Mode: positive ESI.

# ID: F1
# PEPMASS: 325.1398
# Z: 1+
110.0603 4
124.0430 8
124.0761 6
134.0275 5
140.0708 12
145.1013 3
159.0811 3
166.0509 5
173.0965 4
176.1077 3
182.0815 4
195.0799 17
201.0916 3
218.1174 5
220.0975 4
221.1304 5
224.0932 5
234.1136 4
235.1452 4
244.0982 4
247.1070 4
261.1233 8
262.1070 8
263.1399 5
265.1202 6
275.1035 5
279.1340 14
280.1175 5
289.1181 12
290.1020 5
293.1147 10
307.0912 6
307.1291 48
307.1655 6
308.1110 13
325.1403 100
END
The ion is C15H21N2O6+. tR 2.6 min.
Fragment ions: 110.0603 C6H8NO+ | 124.0761 C7H10NO+ | 140.0708 C7H10NO2+ | 145.1013 C11H13+ | 159.0811 C11H11O+ | 166.0509 C8H8NO3+ | 173.0965 C12H13O+ | 176.1077 C11H14NO+ | 182.0815 C9H12NO3+ | 195.0799 C14H11O+ | 201.0916 C13H13O2+ | 218.1174 C13H16NO2+ | 220.0975 C12H14NO3+ | 234.1136 C13H16NO3+ | 235.1452 C13H19N2O2+ | 244.0982 C14H14NO3+ | 261.1233 C14H17N2O3+ | 262.1070 C14H16NO4+ | 263.1399 C14H19N2O3+ | 275.1035 C14H15N2O4+ | 279.1340 C14H19N2O4+ | 280.1175 C14H18NO5+ | 289.1181 C15H17N2O4+ | 290.1020 C15H16NO5+ | 307.1291 C15H19N2O5+ | 325.1403 C15H21N2O6+ precursor

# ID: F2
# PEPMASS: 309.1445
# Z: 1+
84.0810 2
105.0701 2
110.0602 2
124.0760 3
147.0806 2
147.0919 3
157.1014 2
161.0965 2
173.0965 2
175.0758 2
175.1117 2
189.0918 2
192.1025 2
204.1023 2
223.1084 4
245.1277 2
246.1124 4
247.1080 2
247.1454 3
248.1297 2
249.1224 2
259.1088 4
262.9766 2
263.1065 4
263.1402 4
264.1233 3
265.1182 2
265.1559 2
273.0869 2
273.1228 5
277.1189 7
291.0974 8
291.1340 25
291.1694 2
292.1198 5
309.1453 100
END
The ion is C15H21N2O5+. tR 2.5 min.
Fragment ions: 84.0810 C5H10N+ | 105.0701 C8H9+ | 110.0602 C6H8NO+ | 124.0760 C7H10NO+ | 147.0806 C10H11O+ | 147.0919 C9H11N2+ | 157.1014 C12H13+ | 161.0965 C11H13O+ | 173.0965 C12H13O+ | 175.0758 C11H11O2+ | 175.1117 C12H15O+ | 189.0918 C12H13O2+ | 192.1025 C11H14NO2+ | 204.1023 C12H14NO2+ | 223.1084 C11H15N2O3+ | 246.1124 C14H16NO3+ | 247.1080 C13H15N2O3+ | 247.1454 C14H19N2O2+ | 259.1088 C14H15N2O3+ | 263.1402 C14H19N2O3+ | 264.1233 C14H18NO4+ | 265.1182 C13H17N2O4+ | 265.1559 C14H21N2O3+ | 273.1228 C15H17N2O3+ | 277.1189 C14H17N2O4+ | 291.1340 C15H19N2O4+ | 309.1453 C15H21N2O5+ precursor

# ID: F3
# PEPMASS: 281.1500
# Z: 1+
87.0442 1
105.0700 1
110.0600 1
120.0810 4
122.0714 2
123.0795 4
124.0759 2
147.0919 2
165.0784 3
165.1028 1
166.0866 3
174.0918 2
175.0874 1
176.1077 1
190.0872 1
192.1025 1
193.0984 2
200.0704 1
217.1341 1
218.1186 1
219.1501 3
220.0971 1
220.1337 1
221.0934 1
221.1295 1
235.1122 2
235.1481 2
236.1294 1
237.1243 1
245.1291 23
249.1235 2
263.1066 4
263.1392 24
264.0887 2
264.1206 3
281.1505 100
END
The ion is C14H21N2O4+. tR 2.6 min.
Fragment ions: 87.0442 C4H7O2+ | 105.0700 C8H9+ | 110.0600 C6H8NO+ | 120.0810 C8H10N+ | 124.0759 C7H10NO+ | 147.0919 C9H11N2+ | 165.0784 C9H11NO2+• | 165.1028 C9H13N2O+ | 166.0866 C9H12NO2+ | 174.0918 C11H12NO+ | 175.0874 C10H11N2O+ | 176.1077 C11H14NO+ | 190.0872 C11H12NO2+ | 192.1025 C11H14NO2+ | 193.0984 C10H13N2O2+ | 200.0704 C12H10NO2+ | 217.1341 C13H17N2O+ | 218.1186 C13H16NO2+ | 219.1501 C13H19N2O+ | 220.0971 C12H14NO3+ | 220.1337 C13H18NO2+ | 221.1295 C12H17N2O2+ | 236.1294 C13H18NO3+ | 237.1243 C12H17N2O3+ | 245.1291 C14H17N2O2+ | 249.1235 C13H17N2O3+ | 263.1392 C14H19N2O3+ | 281.1505 C14H21N2O4+ precursor
Candidates for C14H20N2O4 [M+H]+, with the chance of each: NCCCC(NC(Cc1ccccc1)C(=O)O)C(=O)O, p=0.10 | none of these, p=0.90

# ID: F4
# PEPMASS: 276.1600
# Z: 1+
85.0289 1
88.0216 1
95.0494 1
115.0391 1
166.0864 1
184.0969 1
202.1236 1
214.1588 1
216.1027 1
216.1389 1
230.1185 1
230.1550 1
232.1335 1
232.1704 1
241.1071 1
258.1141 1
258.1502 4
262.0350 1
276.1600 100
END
The ion is C16H22NO3+. tR 2.5 min.
Fragment ions: 85.0289 C4H5O2+ | 95.0494 C6H7O+ | 115.0391 C5H7O3+ | 166.0864 C9H12NO2+ | 184.0969 C9H14NO3+ | 202.1236 C13H16NO+ | 214.1588 C15H20N+ | 216.1027 C13H14NO2+ | 216.1389 C14H18NO+ | 230.1185 C14H16NO2+ | 230.1550 C15H20NO+ | 232.1335 C14H18NO2+ | 232.1704 C15H22NO+ | 258.1502 C16H20NO2+ | 276.1600 C16H22NO3+ precursor
Candidates for C16H21NO3 [M+H]+, with the chance of each: Annotine, CC12CC34C5CCCN3CC=CC4(O)C1CC5OC2=O, p=0.11 | O=C1CC2=C(CCCN3CCC4=CCC(O)CC423)CO1, p=0.08 | Annotinine, CC1CC23C4CCCN2CC2OC2C13C1CC4OC1=O, p=0.05 | none of these, p=0.76

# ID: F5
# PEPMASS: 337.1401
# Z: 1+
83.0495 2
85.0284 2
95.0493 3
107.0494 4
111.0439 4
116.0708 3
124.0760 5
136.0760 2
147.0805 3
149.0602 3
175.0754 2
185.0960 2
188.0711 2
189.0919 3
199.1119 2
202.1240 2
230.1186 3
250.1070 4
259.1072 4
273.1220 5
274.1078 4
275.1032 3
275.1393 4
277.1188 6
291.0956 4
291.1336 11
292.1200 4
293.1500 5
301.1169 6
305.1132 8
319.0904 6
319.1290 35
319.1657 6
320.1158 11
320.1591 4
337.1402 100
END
The ion is C16H21N2O6+. tR 2.5 min.
Fragment ions: 83.0495 C5H7O+ | 85.0284 C4H5O2+ | 95.0493 C6H7O+ | 107.0494 C7H7O+ | 111.0439 C6H7O2+ | 116.0708 C5H10NO2+ | 124.0760 C7H10NO+ | 136.0760 C8H10NO+ | 147.0805 C10H11O+ | 149.0602 C9H9O2+ | 175.0754 C11H11O2+ | 185.0960 C13H13O+ | 188.0711 C11H10NO2+ | 189.0919 C12H13O2+ | 199.1119 C14H15O+ | 230.1186 C14H16NO2+ | 250.1070 C13H16NO4+ | 259.1072 C14H15N2O3+ | 273.1220 C12H19NO6+• | 274.1078 C15H16NO4+ | 275.1032 C14H15N2O4+ | 275.1393 C15H19N2O3+ | 277.1188 C14H17N2O4+ | 291.1336 C15H19N2O4+ | 293.1500 C15H21N2O4+ | 305.1132 C15H17N2O5+ | 319.1290 C16H19N2O5+ | 337.1402 C16H21N2O6+ precursor

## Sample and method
Source given for the study: environmental samples
Acquired on: Q Exactive
This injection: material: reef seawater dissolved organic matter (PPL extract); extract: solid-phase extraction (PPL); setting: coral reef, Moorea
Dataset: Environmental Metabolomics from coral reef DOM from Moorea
